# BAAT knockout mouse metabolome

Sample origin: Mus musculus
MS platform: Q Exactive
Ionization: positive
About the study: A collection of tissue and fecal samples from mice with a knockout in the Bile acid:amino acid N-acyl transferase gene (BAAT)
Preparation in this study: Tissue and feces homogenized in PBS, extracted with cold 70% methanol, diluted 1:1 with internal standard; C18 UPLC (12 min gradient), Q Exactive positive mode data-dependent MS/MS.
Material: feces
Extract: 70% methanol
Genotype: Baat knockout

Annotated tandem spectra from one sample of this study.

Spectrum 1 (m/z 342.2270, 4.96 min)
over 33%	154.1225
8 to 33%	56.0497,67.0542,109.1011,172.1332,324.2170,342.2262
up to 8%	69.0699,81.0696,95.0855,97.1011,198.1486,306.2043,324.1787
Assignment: C18H32NO5+; most likely C18H31NO5 as [M+H]+. No structure assigned.
Possible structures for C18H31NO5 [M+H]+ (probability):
- 0.12 O=C(O)CCCCCCCC(=O)NCC1(CC(=O)O)CCCCC1 (in silico)
- 0.88 none of these
Peaks:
- 56.0497: C3H6N+
- 67.0542: C5H7+
- 69.0699: C5H9+
- 81.0696: C6H9+
- 95.0855: C7H11+
- 97.1011: C7H13+
- 109.1011: C8H13+
- 154.1225: C9H16NO+ (loss of C9H16O4)
- 172.1332: C9H18NO2+ (loss of C9H14O3)
- 198.1486: C11H20NO2+ (loss of C7H12O3)
- 324.2170: C18H30NO4+ (loss of H2O)
- 342.2262: C18H32NO5+ (precursor)

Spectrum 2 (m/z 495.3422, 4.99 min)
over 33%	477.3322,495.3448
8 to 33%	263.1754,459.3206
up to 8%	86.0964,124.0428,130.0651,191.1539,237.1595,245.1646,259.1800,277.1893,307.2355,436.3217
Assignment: Ion formula probably C27H47N2O6+.
Peaks:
- 86.0964: C5H12N+
- 130.0651: C9H8N+
- 191.1539: C12H19N2+
- 237.1595: C13H21N2O2+
- 245.1646: C15H21N2O+
- 259.1800: C16H23N2O+
- 263.1754: C15H23N2O2+
- 459.3206: C27H43N2O4+ (loss of 2 H2O)
- 477.3322: C27H45N2O5+ (loss of H2O)
- 495.3448: C27H47N2O6+ (precursor)

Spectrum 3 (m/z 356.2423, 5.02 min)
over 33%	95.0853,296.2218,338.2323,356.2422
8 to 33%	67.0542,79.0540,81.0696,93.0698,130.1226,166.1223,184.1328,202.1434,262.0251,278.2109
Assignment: Composition C19H34NO5+; not identified further.
Peaks:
- 67.0542: C5H7+
- 79.0540: C6H7+
- 81.0696: C6H9+
- 93.0698: C7H9+
- 95.0853: C7H11+
- 130.1226: C7H16NO+
- 166.1223: C10H16NO+ (loss of C9H18O4)
- 184.1328: C10H18NO2+ (loss of C9H16O3)
- 202.1434: C10H20NO3+ (loss of C9H14O2)
- 278.2109: C17H28NO2+ (loss of C2H6O3)
- 296.2218: C17H30NO3+ (loss of C2H4O2)
- 338.2323: C19H32NO4+ (loss of H2O)
- 356.2422: C19H34NO5+ (precursor)

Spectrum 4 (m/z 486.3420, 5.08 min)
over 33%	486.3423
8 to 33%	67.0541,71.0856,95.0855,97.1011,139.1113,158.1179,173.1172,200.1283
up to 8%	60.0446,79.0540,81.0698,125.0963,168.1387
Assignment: Ion formula probably C26H48NO7+.
Peaks:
- 60.0446: C2H6NO+
- 67.0541: C5H7+
- 71.0856: C5H11+
- 79.0540: C6H7+
- 81.0698: C6H9+
- 95.0855: C7H11+
- 97.1011: C7H13+
- 125.0963: C8H13O+
- 139.1113: C9H15O+
- 158.1179: C8H16NO2+
- 168.1387: C10H18NO+
- 173.1172: C9H17O3+
- 200.1283: C10H18NO3+
- 486.3423: C26H48NO7+ (precursor)

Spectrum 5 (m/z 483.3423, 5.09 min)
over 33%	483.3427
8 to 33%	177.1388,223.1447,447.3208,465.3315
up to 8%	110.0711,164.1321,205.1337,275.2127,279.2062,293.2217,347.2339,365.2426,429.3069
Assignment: Ion formula probably C26H47N2O6+.
Peaks:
- 177.1388: C11H17N2+
- 205.1337: C12H17N2O+
- 223.1447: C12H19N2O2+
- 279.2062: C16H27N2O2+
- 293.2217: C17H29N2O2+ (loss of C9H18O4)
- 365.2426: C20H33N2O4+ (loss of C6H14O2)
- 447.3208: C26H43N2O4+ (loss of 2 H2O)
- 465.3315: C26H45N2O5+ (loss of H2O)
- 483.3427: C26H47N2O6+ (precursor)

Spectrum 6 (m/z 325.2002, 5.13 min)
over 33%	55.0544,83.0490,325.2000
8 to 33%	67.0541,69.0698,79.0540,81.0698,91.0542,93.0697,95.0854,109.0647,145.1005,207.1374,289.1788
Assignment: Composition C18H29O5+; not identified further.
Peaks:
- 55.0544: C4H7+
- 67.0541: C5H7+
- 69.0698: C5H9+
- 79.0540: C6H7+
- 81.0698: C6H9+
- 83.0490: C5H7O+
- 91.0542: C7H7+
- 93.0697: C7H9+
- 95.0854: C7H11+
- 109.0647: C7H9O+
- 145.1005: C11H13+ (loss of C7H16O5)
- 207.1374: C13H19O2+ (loss of C5H10O3)
- 289.1788: C18H25O3+ (loss of 2 H2O)
- 325.2000: C18H29O5+ (precursor)

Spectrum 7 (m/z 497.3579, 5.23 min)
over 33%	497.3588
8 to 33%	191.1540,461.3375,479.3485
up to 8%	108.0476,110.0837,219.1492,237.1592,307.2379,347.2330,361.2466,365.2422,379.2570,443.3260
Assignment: C27H49N2O6+; most likely C27H48N2O6 as [M+H]+. No structure assigned.
Peaks:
- 191.1540: C12H19N2+
- 219.1492: C13H19N2O+
- 237.1592: C13H21N2O2+
- 307.2379: C18H31N2O2+ (loss of C9H18O4)
- 365.2422: C20H33N2O4+ (loss of C7H16O2)
- 443.3260: C27H43N2O3+ (loss of 3 H2O)
- 461.3375: C27H45N2O4+ (loss of 2 H2O)
- 479.3485: C27H47N2O5+ (loss of H2O)
- 497.3588: C27H49N2O6+ (precursor)

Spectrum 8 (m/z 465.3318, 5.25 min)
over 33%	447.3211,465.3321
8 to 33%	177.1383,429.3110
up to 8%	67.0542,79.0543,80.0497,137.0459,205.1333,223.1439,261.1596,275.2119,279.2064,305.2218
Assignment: Ion formula probably C26H45N2O5+. This ion alone may not settle the call.
Peaks:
- 67.0542: C5H7+
- 177.1383: C11H17N2+
- 205.1333: C12H17N2O+
- 223.1439: C12H19N2O2+
- 261.1596: C15H21N2O2+
- 279.2064: C16H27N2O2+ (loss of C10H18O3)
- 429.3110: C26H41N2O3+ (loss of 2 H2O)
- 447.3211: C26H43N2O4+ (loss of H2O)
- 465.3321: C26H45N2O5+ (precursor)

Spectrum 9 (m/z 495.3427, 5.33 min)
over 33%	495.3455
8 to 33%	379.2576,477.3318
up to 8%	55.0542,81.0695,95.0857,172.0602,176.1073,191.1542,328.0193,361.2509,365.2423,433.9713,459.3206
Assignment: No annotation.

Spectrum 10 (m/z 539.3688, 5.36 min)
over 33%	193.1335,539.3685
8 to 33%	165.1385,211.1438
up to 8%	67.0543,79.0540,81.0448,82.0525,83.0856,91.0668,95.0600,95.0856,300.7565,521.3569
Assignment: C29H51N2O7+ fits the precursor and fragments; [M+H]+ of C29H50N2O7. Structure not assigned.
Peaks:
- 67.0543: C5H7+
- 79.0540: C6H7+
- 81.0448: C4H5N2+
- 83.0856: C6H11+
- 95.0600: C5H7N2+
- 95.0856: C7H11+
- 165.1385: C10H17N2+
- 193.1335: C11H17N2O+
- 211.1438: C11H19N2O2+
- 521.3569: C29H49N2O6+ (loss of H2O)
- 539.3685: C29H51N2O7+ (precursor)

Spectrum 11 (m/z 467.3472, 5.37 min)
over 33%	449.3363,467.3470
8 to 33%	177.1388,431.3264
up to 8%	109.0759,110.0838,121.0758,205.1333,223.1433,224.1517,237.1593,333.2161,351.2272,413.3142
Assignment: Composition C26H47N2O5+; not identified further. Likely class: Fatty Acyls.
Peaks:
- 121.0758: C7H9N2+
- 177.1388: C11H17N2+
- 205.1333: C12H17N2O+
- 223.1433: C12H19N2O2+
- 237.1593: C13H21N2O2+
- 351.2272: C19H31N2O4+ (loss of C7H16O)
- 431.3264: C26H43N2O3+ (loss of 2 H2O)
- 449.3363: C26H45N2O4+ (loss of H2O)
- 467.3470: C26H47N2O5+ (precursor)

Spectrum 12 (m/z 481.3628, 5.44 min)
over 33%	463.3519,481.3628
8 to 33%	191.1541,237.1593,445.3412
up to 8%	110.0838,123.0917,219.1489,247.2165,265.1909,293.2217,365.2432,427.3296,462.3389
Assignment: Composition C27H49N2O5+; not identified further. Likely class: Fatty Acyls.
Peaks:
- 123.0917: C7H11N2+
- 191.1541: C12H19N2+
- 219.1489: C13H19N2O+
- 237.1593: C13H21N2O2+
- 265.1909: C15H25N2O2+
- 293.2217: C17H29N2O2+ (loss of C10H20O3)
- 365.2432: C20H33N2O4+ (loss of C7H16O)
- 445.3412: C27H45N2O3+ (loss of 2 H2O)
- 463.3519: C27H47N2O4+ (loss of H2O)
- 481.3628: C27H49N2O5+ (precursor)

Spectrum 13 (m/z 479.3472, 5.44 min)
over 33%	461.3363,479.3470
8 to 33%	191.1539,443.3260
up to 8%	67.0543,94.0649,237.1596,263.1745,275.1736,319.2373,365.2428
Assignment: Composition C27H47N2O5+; not identified further.
Peaks:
- 191.1539: C12H19N2+
- 237.1596: C13H21N2O2+
- 443.3260: C27H43N2O3+ (loss of 2 H2O)
- 461.3363: C27H45N2O4+ (loss of H2O)
- 479.3470: C27H47N2O5+ (precursor)

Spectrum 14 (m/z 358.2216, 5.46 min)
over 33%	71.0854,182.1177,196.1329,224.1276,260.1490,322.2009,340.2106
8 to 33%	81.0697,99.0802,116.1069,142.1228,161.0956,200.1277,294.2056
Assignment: C18H32NO6+; most likely C18H31NO6 as [M+H]+. No structure assigned.
Peaks:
- 71.0854: C5H11+
- 81.0697: C6H9+
- 99.0802: C6H11O+
- 116.1069: C6H14NO+
- 142.1228: C8H16NO+
- 161.0956: C11H13O+ (loss of C7H19NO5)
- 182.1177: C10H16NO2+ (loss of C8H16O4)
- 196.1329: C11H18NO2+ (loss of C7H14O4)
- 200.1277: C10H18NO3+ (loss of C8H14O3)
- 224.1276: C12H18NO3+ (loss of C6H14O3)
- 260.1490: C12H22NO5+ (loss of C6H10O)
- 294.2056: C17H28NO3+ (loss of CH2O2 + H2O)
- 322.2009: C18H28NO4+ (loss of 2 H2O)
- 340.2106: C18H30NO5+ (loss of H2O)

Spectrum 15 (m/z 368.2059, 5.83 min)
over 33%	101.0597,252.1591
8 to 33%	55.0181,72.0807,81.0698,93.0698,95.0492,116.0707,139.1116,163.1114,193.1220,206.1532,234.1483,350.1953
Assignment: Composition C19H30NO6+; not identified further.
Peaks:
- 55.0181: C3H3O+
- 72.0807: C4H10N+
- 81.0698: C6H9+
- 93.0698: C7H9+
- 95.0492: C6H7O+
- 101.0597: C5H9O2+
- 116.0707: C5H10NO2+
- 139.1116: C9H15O+
- 163.1114: C11H15O+
- 193.1220: C12H17O2+ (loss of C7H13NO4)
- 206.1532: C13H20NO+ (loss of C6H10O5)
- 234.1483: C14H20NO2+ (loss of C5H10O4)
- 252.1591: C14H22NO3+ (loss of C5H8O3)
- 350.1953: C19H28NO5+ (loss of H2O)

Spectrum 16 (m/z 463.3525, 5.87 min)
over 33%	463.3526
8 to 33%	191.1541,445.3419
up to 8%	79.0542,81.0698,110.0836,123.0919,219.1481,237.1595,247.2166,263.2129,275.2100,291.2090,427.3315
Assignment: Composition C27H47N2O4+; not identified further.
Peaks:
- 79.0542: C6H7+
- 81.0698: C6H9+
- 123.0919: C7H11N2+
- 191.1541: C12H19N2+
- 219.1481: C13H19N2O+
- 237.1595: C13H21N2O2+
- 247.2166: C16H27N2+
- 427.3315: C27H43N2O2+ (loss of 2 H2O)
- 445.3419: C27H45N2O3+ (loss of H2O)
- 463.3526: C27H47N2O4+ (precursor)

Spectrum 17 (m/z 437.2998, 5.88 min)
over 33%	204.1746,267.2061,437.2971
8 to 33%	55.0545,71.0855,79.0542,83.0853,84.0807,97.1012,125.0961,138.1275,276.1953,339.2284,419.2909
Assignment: Unassigned.

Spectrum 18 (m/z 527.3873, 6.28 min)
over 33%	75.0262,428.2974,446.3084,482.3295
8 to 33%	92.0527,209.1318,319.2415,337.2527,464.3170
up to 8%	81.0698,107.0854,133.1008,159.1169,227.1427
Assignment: Ion formula probably C29H55N2O4S+.
Peaks:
- 75.0262: C3H7S+
- 81.0698: C6H9+
- 92.0527: C3H10NS+
- 107.0854: C8H11+
- 133.1008: C10H13+
- 159.1169: C12H15+
- 227.1427: C16H19O+
- 319.2415: C16H35N2O2S+
- 337.2527: C16H37N2O3S+ (loss of C13H18O)
- 428.2974: C27H42NOS+ (loss of C2H13NO3)
- 446.3084: C27H44NO2S+ (loss of C2H11NO2)
- 482.3295: C27H48NO4S+ (loss of C2H7N)

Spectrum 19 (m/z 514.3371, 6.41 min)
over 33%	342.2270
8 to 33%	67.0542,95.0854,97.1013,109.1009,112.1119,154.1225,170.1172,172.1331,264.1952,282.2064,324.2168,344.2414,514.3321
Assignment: C27H48NO8+ fits the precursor and fragments; [M+H]+ of C27H47NO8. Structure not assigned.
Peaks:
- 67.0542: C5H7+
- 95.0854: C7H11+
- 97.1013: C7H13+
- 109.1009: C8H13+
- 112.1119: C7H14N+
- 154.1225: C9H16NO+
- 170.1172: C9H16NO2+
- 172.1331: C9H18NO2+
- 264.1952: C16H26NO2+
- 282.2064: C16H28NO3+
- 324.2168: C18H30NO4+ (loss of C9H18O4)
- 342.2270: C18H32NO5+ (loss of C9H16O3)
- 514.3321: C27H48NO8+ (precursor)

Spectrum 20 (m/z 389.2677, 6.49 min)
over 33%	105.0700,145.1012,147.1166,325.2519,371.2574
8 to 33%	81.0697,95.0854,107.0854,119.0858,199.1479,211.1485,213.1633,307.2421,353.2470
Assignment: Level 3: related to the [M+H]+ ion of Carda-5,20(22)-dienolide, 3,14-dihydroxy-, (3beta,9xi)-, CC12CCC(O)CC1=CCC1C2CCC2(C)C(C3=CC(=O)OC3)CCC12O, with +CH4 (+16.0313 Da). Likely C24H36O4, observed as [M+H]+. The link is tentative.
Peaks:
- 81.0697: C6H9+
- 95.0854: C7H11+
- 105.0700: C8H9+
- 107.0854: C8H11+
- 119.0858: C9H11+
- 145.1012: C11H13+
- 147.1166: C11H15+
- 307.2421: C23H31+ (loss of CH6O4)
- 325.2519: C23H33O+ (loss of CH2O2 + H2O)
- 353.2470: C24H33O2+ (loss of 2 H2O)
- 371.2574: C24H35O3+ (loss of H2O)

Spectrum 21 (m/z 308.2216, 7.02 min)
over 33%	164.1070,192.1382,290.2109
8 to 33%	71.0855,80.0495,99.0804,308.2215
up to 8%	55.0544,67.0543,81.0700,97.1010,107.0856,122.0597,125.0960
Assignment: C18H30NO3+; most likely C18H29NO3 as [M+H]+. No structure assigned.
Peaks:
- 55.0544: C4H7+
- 67.0543: C5H7+
- 71.0855: C5H11+
- 80.0495: C5H6N+
- 81.0700: C6H9+
- 97.1010: C7H13+
- 99.0804: C6H11O+
- 107.0856: C8H11+
- 122.0597: C7H8NO+ (loss of C11H22O2)
- 125.0960: C8H13O+ (loss of C10H17NO2)
- 164.1070: C10H14NO+ (loss of C8H16O2)
- 192.1382: C12H18NO+ (loss of C6H12O2)
- 290.2109: C18H28NO2+ (loss of H2O)
- 308.2215: C18H30NO3+ (precursor)

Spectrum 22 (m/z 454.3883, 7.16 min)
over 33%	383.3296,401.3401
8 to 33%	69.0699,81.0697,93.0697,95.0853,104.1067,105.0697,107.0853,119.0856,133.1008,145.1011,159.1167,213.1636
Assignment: Composition C27H52NO4+; not identified further.
Peaks:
- 69.0699: C5H9+
- 81.0697: C6H9+
- 93.0697: C7H9+
- 95.0853: C7H11+
- 105.0697: C8H9+
- 107.0853: C8H11+
- 119.0856: C9H11+
- 133.1008: C10H13+
- 145.1011: C11H13+
- 159.1167: C12H15+
- 213.1636: C16H21+
- 383.3296: C27H43O+ (loss of H9NO3)
- 401.3401: C27H45O2+ (loss of 2 H2O + NH3)
